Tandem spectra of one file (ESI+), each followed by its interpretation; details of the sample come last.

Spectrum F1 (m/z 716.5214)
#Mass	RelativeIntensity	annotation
69.0695	0.06	C5H9+
81.0694	0.13	C6H9+
83.0852	0.12	C6H11+
95.0851	0.25	C7H11+
97.1008	0.14	C7H13+
109.1010	0.14	C8H13+
111.1167	0.09	C8H15+
121.1009	0.13	C9H13+
123.1164	0.07	C9H15+
135.1169	0.13	C10H15+
149.1320	0.06	C11H17+
163.1479	0.04	C12H19+
233.2264	0.06	C17H29+
251.2370	0.18	C17H31O+
294.2789	0.14	C19H36NO+
325.2734	0.10	C20H37O3+
575.5032	1.00	C37H67O4+
716.5225	0.50	C39H75NO8P+ precursor
Best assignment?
[M+H]+ of PE 34:2, C39H74NO8P (rule-based lipid annotation). Eluted at 17.2 min.

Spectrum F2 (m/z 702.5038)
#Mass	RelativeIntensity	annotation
69.0691	0.20	C5H9+
81.0693	0.70	C6H9+
83.0849	0.50	C6H11+
93.0694	0.28	C7H9+
95.0851	1.00	C7H11+
97.1005	0.45	C7H13+
107.0850	0.25	C8H11+
109.1007	0.56	C8H13+
111.1164	0.25	C8H15+
121.1007	0.45	C9H13+
123.1165	0.35	C9H15+
135.1162	0.49	C10H15+
149.1319	0.25	C11H17+
237.2210	0.23	C16H29O+
294.2787	0.24	C19H36NO+
559.4702	0.39	C36H63O4+
561.4853	0.69	C36H65O4+
702.5013	0.27	C38H73NO8P+ precursor
What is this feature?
Lipid: PE 33:2 (C38H72NO8P, [M+H]+). Eluted at 17.5 min.

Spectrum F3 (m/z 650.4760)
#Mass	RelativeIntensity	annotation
81.0693	0.10	C6H9+
95.0852	0.24	C7H11+
109.1008	0.14	C8H13+
123.1166	0.09	C9H15+
137.1322	0.05	C10H17+
211.2064	0.09
268.2641	0.08
509.4559	1.00	C32H61O4+
650.4745	0.20	C34H69NO8P+ precursor
What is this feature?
Level 3: PE 29:0 | C34H68NO8P | [M+H]+. Only the total of carbons and double bonds is known. Eluted at 17.4 min.

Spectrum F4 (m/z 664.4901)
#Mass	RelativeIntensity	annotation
69.0695	0.05	C5H9+
71.0851	0.07	C5H11+
81.0695	0.13	C6H9+
83.0852	0.09	C6H11+
85.1008	0.11	C6H13+
95.0852	0.26	C7H11+
97.1008	0.09	C7H13+
109.1008	0.17	C8H13+
111.1165	0.09	C8H15+
123.1164	0.10	C9H15+
125.1323	0.04
137.1323	0.07	C10H17+
151.1478	0.04	C11H19+
207.2106	0.03
268.2636	0.14	C17H34NO+
299.2576	0.11	C18H35O3+
523.4713	1.00	C33H63O4+
664.4899	0.20	C35H71NO8P+ precursor
Identity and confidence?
[M+H]+ of PE 30:0, C35H70NO8P (rule-based lipid annotation). Eluted at 17.3 min.

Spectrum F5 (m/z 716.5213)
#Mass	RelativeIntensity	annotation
69.0693	0.10	C5H9+
81.0694	0.22	C6H9+
83.0851	0.18	C6H11+
95.0852	0.39	C7H11+
97.1009	0.18	C7H13+
109.1007	0.21	C8H13+
111.1165	0.14	C8H15+
121.1008	0.19	C9H13+
123.1164	0.13	C9H15+
135.1166	0.19	C10H15+
149.1322	0.10	C11H17+
251.2367	0.24	C17H31O+
294.2789	0.16	C19H36NO+
325.2737	0.16	C20H37O3+
559.4723	0.47	C36H63O4+
575.5032	1.00	C37H67O4+
700.4906	0.40	C38H71NO8P+ (CH4 lost)
716.5220	0.43	C39H75NO8P+ precursor
What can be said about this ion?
Level 3: PE 34:2 | C39H74NO8P | [M+H]+. Eluted at 17.5 min.

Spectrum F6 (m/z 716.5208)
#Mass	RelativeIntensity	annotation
69.0695	0.10	C5H9+
81.0695	0.23	C6H9+
83.0851	0.19	C6H11+
95.0850	0.38	C7H11+
97.1008	0.18	C7H13+
109.1007	0.21	C8H13+
111.1164	0.14	C8H15+
121.1006	0.20	C9H13+
123.1163	0.13	C9H15+
135.1163	0.19	C10H15+
149.1320	0.11	C11H17+
251.2365	0.25	C17H31O+
294.2784	0.17	C19H36NO+
325.2730	0.15	C20H37O3+
559.4715	0.47	C36H63O4+
575.5024	1.00	C37H67O4+
700.4898	0.42	C38H71NO8P+ (CH4 lost)
716.5211	0.44	C39H75NO8P+ precursor
Annotation?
Fragments are those of a phosphatidylethanolamine. Mass fits PE 34:2, C39H74NO8P, as [M+H]+. Eluted at 17.5 min.

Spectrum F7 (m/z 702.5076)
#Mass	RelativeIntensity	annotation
69.0701	0.05	C5H9+
81.0693	0.32	C6H9+
95.0850	0.46	C7H11+
97.1011	0.25	C7H13+
109.1008	0.25	C8H13+
121.1008	0.22	C9H13+
135.1167	0.21	C10H15+
163.1467	0.05
237.2208	0.15	C16H29O+
251.2366	0.08	C17H31O+
294.2792	0.09	C19H36NO+
547.4717	0.32	C35H63O4+
559.4708	0.44	C36H63O4+
561.4861	1.00	C36H65O4+
688.4903	0.32	C37H71NO8P+ (CH2 lost)
700.4899	0.25
702.5063	0.51	C38H73NO8P+ precursor
Annotation?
Fragments are those of a phosphatidylethanolamine. Mass fits PE 33:2, C38H72NO8P, as [M+H]+. Sum composition; the individual chains are not resolved. Eluted at 17.7 min.

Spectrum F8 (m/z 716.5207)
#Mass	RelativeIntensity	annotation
69.0694	0.09	C5H9+
81.0694	0.22	C6H9+
83.0851	0.17	C6H11+
95.0851	0.36	C7H11+
97.1008	0.18	C7H13+
109.1006	0.20	C8H13+
111.1163	0.14	C8H15+
121.1007	0.19	C9H13+
123.1165	0.11	C9H15+
135.1165	0.19	C10H15+
149.1323	0.08	C11H17+
251.2369	0.25	C17H31O+
294.2789	0.17	C19H36NO+
325.2736	0.14	C20H37O3+
559.4727	0.17	C36H63O4+
575.5032	1.00	C37H67O4+
700.4912	0.15	C38H71NO8P+ (CH4 lost)
716.5221	0.46	C39H75NO8P+ precursor
Which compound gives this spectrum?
Level 3: PE 34:2 | C39H74NO8P | [M+H]+. Sum composition; the individual chains are not resolved. Eluted at 17.7 min.

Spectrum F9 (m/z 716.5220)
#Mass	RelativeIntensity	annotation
69.0693	0.08	C5H9+
81.0695	0.19	C6H9+
83.0851	0.17	C6H11+
95.0851	0.36	C7H11+
97.1008	0.17	C7H13+
109.1008	0.19	C8H13+
111.1166	0.14	C8H15+
121.1006	0.18	C9H13+
123.1166	0.09	C9H15+
135.1163	0.17	C10H15+
149.1319	0.08	C11H17+
233.2265	0.08	C17H29+
251.2368	0.24	C17H31O+
294.2786	0.16	C19H36NO+
325.2737	0.13	C20H37O3+
559.4719	0.06	C36H63O4+
575.5022	1.00	C37H67O4+
716.5208	0.48	C39H75NO8P+ precursor
What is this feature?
PE 34:2, C39H74NO8P, [M+H]+; phosphatidylethanolamine by its class-specific fragments. Eluted at 17.3 min.

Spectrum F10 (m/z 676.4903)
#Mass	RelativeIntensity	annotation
69.0693	0.09	C5H9+
81.0693	0.17	C6H9+
95.0851	0.32	C7H11+
109.1006	0.22	C8H13+
123.1164	0.13	C9H15+
135.1165	0.11	C10H15+
149.1327	0.04	C11H17+
533.4562	0.32	C34H61O4+
535.4708	1.00	C34H63O4+
674.4741	0.14
676.4871	0.35	C36H71NO8P+ precursor
What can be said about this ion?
PE 31:1, C36H70NO8P, [M+H]+; phosphatidylethanolamine by its class-specific fragments. Only the total of carbons and double bonds is known. Eluted at 17.2 min.

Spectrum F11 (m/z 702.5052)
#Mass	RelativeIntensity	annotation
81.0696	0.21	C6H9+
95.0852	0.34	C7H11+
109.1011	0.22	C8H13+
121.1012	0.22	C9H13+
135.1164	0.17	C10H15+
219.2089	0.06
237.2212	0.10	C16H29O+
294.2787	0.09	C19H36NO+
559.4707	0.10	C36H63O4+
561.4857	1.00	C36H65O4+
686.4745	0.08	C37H69NO8P+ (CH4 lost)
702.5042	0.50	C38H73NO8P+ precursor
Identity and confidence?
phosphatidylethanolamine; PE 33:2; C38H72NO8P; [M+H]+. Only the total of carbons and double bonds is known. Eluted at 17.3 min.

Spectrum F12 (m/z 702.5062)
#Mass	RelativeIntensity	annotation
69.0693	0.06	C5H9+
81.0692	0.28	C6H9+
95.0849	0.39	C7H11+
109.1007	0.21	C8H13+
121.1004	0.23	C9H13+
135.1163	0.24	C10H15+
149.1321	0.10	C11H17+
155.1071	0.04	C9H15O2+
219.2098	0.08	C16H27+
237.2216	0.10	C16H29O+
294.2780	0.09	C19H36NO+
559.4700	0.29	C36H63O4+
561.4865	1.00	C36H65O4+
700.4879	0.18
702.5040	0.47	C38H73NO8P+ precursor
Best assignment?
phosphatidylethanolamine; PE 33:2; C38H72NO8P; [M+H]+. Eluted at 17.4 min.

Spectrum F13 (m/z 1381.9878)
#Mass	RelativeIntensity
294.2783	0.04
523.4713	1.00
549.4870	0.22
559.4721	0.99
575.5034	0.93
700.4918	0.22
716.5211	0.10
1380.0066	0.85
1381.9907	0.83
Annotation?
Unknown. Eluted at 17.6 min.

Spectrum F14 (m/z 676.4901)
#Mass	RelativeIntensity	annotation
69.0691	0.05	C5H9+
81.0693	0.16	C6H9+
95.0849	0.25	C7H11+
109.1005	0.16	C8H13+
123.1156	0.10	C9H15+
149.1328	0.05	C11H17+
535.4708	1.00	C34H63O4+
676.4903	0.32	C36H71NO8P+ precursor
Annotation?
phosphatidylethanolamine; PE 31:1; C36H70NO8P; [M+H]+. Eluted at 17.6 min.

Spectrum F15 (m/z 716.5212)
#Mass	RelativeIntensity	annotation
69.0696	0.09	C5H9+
81.0694	0.19	C6H9+
83.0850	0.16	C6H11+
95.0851	0.33	C7H11+
97.1009	0.18	C7H13+
109.1008	0.19	C8H13+
111.1165	0.14	C8H15+
121.1008	0.17	C9H13+
123.1164	0.10	C9H15+
135.1165	0.17	C10H15+
233.2263	0.08	C17H29+
251.2364	0.23	C17H31O+
294.2787	0.16	C19H36NO+
325.2739	0.13	C20H37O3+
559.4718	0.11	C36H63O4+
575.5032	1.00	C37H67O4+
700.4913	0.11	C38H71NO8P+ (CH4 lost)
716.5212	0.45	C39H75NO8P+ precursor
Annotation?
Lipid: PE 34:2 (C39H74NO8P, [M+H]+). Eluted at 17.8 min.

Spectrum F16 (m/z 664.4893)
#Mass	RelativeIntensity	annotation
69.0695	0.04	C5H9+
71.0851	0.07	C5H11+
81.0695	0.12	C6H9+
83.0851	0.09	C6H11+
85.1007	0.11	C6H13+
95.0851	0.24	C7H11+
97.1008	0.08	C7H13+
109.1006	0.15	C8H13+
111.1164	0.09	C8H15+
123.1164	0.10	C9H15+
125.1320	0.04	C9H17+
137.1320	0.06	C10H17+
151.1477	0.04	C11H19+
225.2212	0.04
268.2634	0.14	C17H34NO+
299.2580	0.10	C18H35O3+
523.4716	1.00	C33H63O4+
664.4904	0.20	C35H71NO8P+ precursor
Identity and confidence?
Level 3: PE 30:0 | C35H70NO8P | [M+H]+. Eluted at 17.6 min.

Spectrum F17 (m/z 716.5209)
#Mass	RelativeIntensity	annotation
69.0693	0.07	C5H9+
81.0695	0.14	C6H9+
83.0851	0.12	C6H11+
95.0851	0.26	C7H11+
97.1006	0.13	C7H13+
109.1008	0.14	C8H13+
111.1164	0.11	C8H15+
121.1008	0.13	C9H13+
123.1168	0.06	C9H15+
135.1163	0.12	C10H15+
149.1319	0.06	C11H17+
233.2257	0.07	C17H29+
251.2368	0.18	C17H31O+
294.2788	0.12	C19H36NO+
325.2735	0.10	C20H37O3+
559.4711	0.06	C36H63O4+
575.5027	1.00	C37H67O4+
716.5211	0.48	C39H75NO8P+ precursor
What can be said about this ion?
Lipid: PE 34:2 (C39H74NO8P, [M+H]+). Eluted at 17.3 min.

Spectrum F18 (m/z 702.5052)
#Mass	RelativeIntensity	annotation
69.0694	0.09	C5H9+
81.0694	0.28	C6H9+
95.0849	0.52	C7H11+
97.1009	0.23	C7H13+
109.1006	0.25	C8H13+
121.1009	0.26	C9H13+
123.1156	0.21	C9H15+
135.1165	0.26	C10H15+
149.1320	0.10	C11H17+
161.1315	0.04	C12H17+
219.2095	0.06	C16H27+
237.2204	0.11	C16H29O+
294.2784	0.13	C19H36NO+
325.2729	0.07	C20H37O3+
559.4708	0.63	C36H63O4+
561.4862	1.00	C36H65O4+
700.4909	0.39
702.5029	0.48	C38H73NO8P+ precursor
What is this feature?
Fragments are those of a phosphatidylethanolamine. Mass fits PE 33:2, C38H72NO8P, as [M+H]+. Sum composition; the individual chains are not resolved. Eluted at 17.5 min.

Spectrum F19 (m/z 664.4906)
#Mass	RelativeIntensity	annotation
69.0693	0.04	C5H9+
71.0850	0.07	C5H11+
81.0694	0.12	C6H9+
83.0850	0.09	C6H11+
85.1006	0.11	C6H13+
95.0851	0.26	C7H11+
97.1007	0.09	C7H13+
109.1007	0.16	C8H13+
111.1164	0.08	C8H15+
123.1163	0.10	C9H15+
125.1319	0.04
137.1319	0.07	C10H17+
151.1475	0.05	C11H19+
225.2212	0.04
268.2627	0.13	C17H34NO+
299.2577	0.10	C18H35O3+
523.4713	1.00	C33H63O4+
664.4891	0.19	C35H71NO8P+ precursor
What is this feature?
Level 3: PE 30:0 | C35H70NO8P | [M+H]+. Eluted at 17.4 min.

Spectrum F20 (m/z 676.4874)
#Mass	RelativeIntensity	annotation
81.0693	0.21	C6H9+
95.0850	0.32	C7H11+
97.1004	0.13	C7H13+
109.1006	0.20	C8H13+
123.1160	0.13	C9H15+
211.2049	0.05	C14H27O+
533.4548	0.27	C34H61O4+
535.4702	1.00	C34H63O4+
676.4886	0.35	C36H71NO8P+ precursor
Identity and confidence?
Level 3: PE 31:1 | C36H70NO8P | [M+H]+. Eluted at 17.3 min.

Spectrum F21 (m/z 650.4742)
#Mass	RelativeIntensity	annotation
81.0696	0.12	C6H9+
95.0851	0.20	C7H11+
109.1009	0.14	C8H13+
137.1322	0.03
211.2055	0.09	C14H27O+
268.2631	0.07	C17H34NO+
299.2576	0.04	C18H35O3+
509.4560	1.00	C32H61O4+
650.4747	0.20	C34H69NO8P+ precursor
Which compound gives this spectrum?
Level 3: PE 29:0 | C34H68NO8P | [M+H]+. Eluted at 17.4 min.

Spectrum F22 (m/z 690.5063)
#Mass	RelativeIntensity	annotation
81.0695	0.16	C6H9+
83.0850	0.13	C6H11+
85.1007	0.07	C6H13+
95.0850	0.32	C7H11+
97.1007	0.11	C7H13+
109.1007	0.16	C8H13+
111.1164	0.10	C8H15+
121.1008	0.06	C9H13+
123.1166	0.12	C9H15+
137.1320	0.07	C10H17+
251.2361	0.08	C17H31O+
268.2633	0.08	C17H34NO+
294.2792	0.06	C19H36NO+
299.2577	0.08	C18H35O3+
533.4564	0.31	C34H61O4+
549.4870	1.00	C35H65O4+
674.4747	0.24	C36H69NO8P+ (CH4 lost)
690.5060	0.35	C37H73NO8P+ precursor
What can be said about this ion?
Lipid: PE 32:1 (C37H72NO8P, [M+H]+). Eluted at 17.2 min.

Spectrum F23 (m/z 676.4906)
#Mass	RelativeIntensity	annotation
71.0848	0.06	C5H11+
81.0694	0.19	C6H9+
95.0851	0.31	C7H11+
97.1007	0.14	C7H13+
109.1004	0.21	C8H13+
123.1161	0.14	C9H15+
125.1323	0.03
135.1162	0.11	C10H15+
268.2626	0.11	C17H34NO+
299.2572	0.14	C18H35O3+
533.4538	0.29	C34H61O4+
535.4697	1.00	C34H63O4+
674.4729	0.14
676.4868	0.34	C36H71NO8P+ precursor
Annotation?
Level 3: PE 31:1 | C36H70NO8P | [M+H]+. Eluted at 17.2 min.

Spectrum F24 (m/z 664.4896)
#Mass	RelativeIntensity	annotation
69.0695	0.04	C5H9+
71.0850	0.07	C5H11+
81.0695	0.13	C6H9+
83.0851	0.09	C6H11+
85.1008	0.11	C6H13+
95.0851	0.26	C7H11+
97.1008	0.08	C7H13+
109.1008	0.15	C8H13+
111.1164	0.08	C8H15+
123.1165	0.10	C9H15+
125.1321	0.04
137.1319	0.07	C10H17+
151.1477	0.04
225.2215	0.03
268.2632	0.13	C17H34NO+
299.2576	0.09	C18H35O3+
523.4713	1.00	C33H63O4+
664.4898	0.19	C35H71NO8P+ precursor
Best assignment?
Level 3: PE 30:0 | C35H70NO8P | [M+H]+. Eluted at 17.3 min.

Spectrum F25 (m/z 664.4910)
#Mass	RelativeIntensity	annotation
69.0691	0.04	C5H9+
71.0848	0.07	C5H11+
81.0692	0.12	C6H9+
83.0851	0.08	C6H11+
85.1005	0.10	C6H13+
95.0848	0.26	C7H11+
97.1006	0.09	C7H13+
109.1006	0.15	C8H13+
111.1162	0.08	C8H15+
123.1162	0.10	C9H15+
125.1318	0.04
137.1317	0.06	C10H17+
151.1473	0.04	C11H19+
207.2103	0.03
268.2628	0.13	C17H34NO+
299.2573	0.10	C18H35O3+
523.4707	1.00	C33H63O4+
664.4891	0.19	C35H71NO8P+ precursor
Best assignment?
phosphatidylethanolamine; PE 30:0; C35H70NO8P; [M+H]+. Eluted at 17.6 min.

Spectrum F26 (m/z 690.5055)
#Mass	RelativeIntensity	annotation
81.0693	0.18	C6H9+
83.0850	0.11	C6H11+
85.1011	0.06	C6H13+
95.0850	0.31	C7H11+
97.1007	0.11	C7H13+
109.1005	0.17	C8H13+
111.1164	0.10	C8H15+
123.1161	0.12	C9H15+
135.1161	0.08	C10H15+
137.1315	0.07	C10H17+
251.2364	0.07	C17H31O+
268.2625	0.10	C17H34NO+
294.2784	0.07	C19H36NO+
299.2574	0.08	C18H35O3+
533.4545	0.33	C34H61O4+
549.4863	1.00	C35H65O4+
674.4725	0.24	C36H69NO8P+ (CH4 lost)
690.5040	0.34	C37H73NO8P+ precursor
Which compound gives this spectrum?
Lipid: PE 32:1 (C37H72NO8P, [M+H]+). Eluted at 17.2 min.

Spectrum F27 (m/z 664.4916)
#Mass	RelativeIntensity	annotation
69.0694	0.05	C5H9+
71.0849	0.07	C5H11+
81.0694	0.13	C6H9+
83.0850	0.09	C6H11+
85.1006	0.10	C6H13+
95.0850	0.25	C7H11+
97.1005	0.08	C7H13+
109.1006	0.15	C8H13+
111.1163	0.08	C8H15+
123.1163	0.09	C9H15+
125.1318	0.04	C9H17+
137.1320	0.07	C10H17+
151.1475	0.04
225.2208	0.04
268.2630	0.13	C17H34NO+
299.2574	0.10	C18H35O3+
523.4709	1.00	C33H63O4+
664.4894	0.19	C35H71NO8P+ precursor
What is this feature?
Level 3: PE 30:0 | C35H70NO8P | [M+H]+. Eluted at 17.6 min.

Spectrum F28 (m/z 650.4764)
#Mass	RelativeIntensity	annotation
81.0695	0.09	C6H9+
95.0850	0.19	C7H11+
109.1008	0.14	C8H13+
123.1165	0.05	C9H15+
137.1316	0.06	C10H17+
211.2051	0.09	C14H27O+
268.2644	0.08
509.4554	1.00	C32H61O4+
650.4742	0.21	C34H69NO8P+ precursor
Identity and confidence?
PE 29:0, C34H68NO8P, [M+H]+; phosphatidylethanolamine by its class-specific fragments. Eluted at 17.7 min.

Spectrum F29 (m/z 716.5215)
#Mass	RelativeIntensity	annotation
81.0694	0.21	C6H9+
83.0851	0.17	C6H11+
95.0851	0.36	C7H11+
97.1007	0.17	C7H13+
109.1007	0.20	C8H13+
111.1165	0.13	C8H15+
121.1007	0.18	C9H13+
123.1164	0.12	C9H15+
135.1163	0.18	C10H15+
149.1323	0.08	C11H17+
233.2263	0.08	C17H29+
251.2366	0.22	C17H31O+
294.2788	0.17	C19H36NO+
325.2732	0.15	C20H37O3+
559.4715	0.46	C36H63O4+
575.5026	1.00	C37H67O4+
700.4902	0.42	C38H71NO8P+ (CH4 lost)
716.5213	0.44	C39H75NO8P+ precursor
Which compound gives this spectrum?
PE 34:2, C39H74NO8P, [M+H]+; phosphatidylethanolamine by its class-specific fragments. Eluted at 17.5 min.

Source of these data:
Sample origin: Pleionea
Mass spectrometer: impact II
Study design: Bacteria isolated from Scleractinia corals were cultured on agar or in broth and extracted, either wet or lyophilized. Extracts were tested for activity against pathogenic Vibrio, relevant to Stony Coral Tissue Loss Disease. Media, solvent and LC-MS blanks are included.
Medium: broth
Strain: CnH1-48
Extract: Lyophilized
Title: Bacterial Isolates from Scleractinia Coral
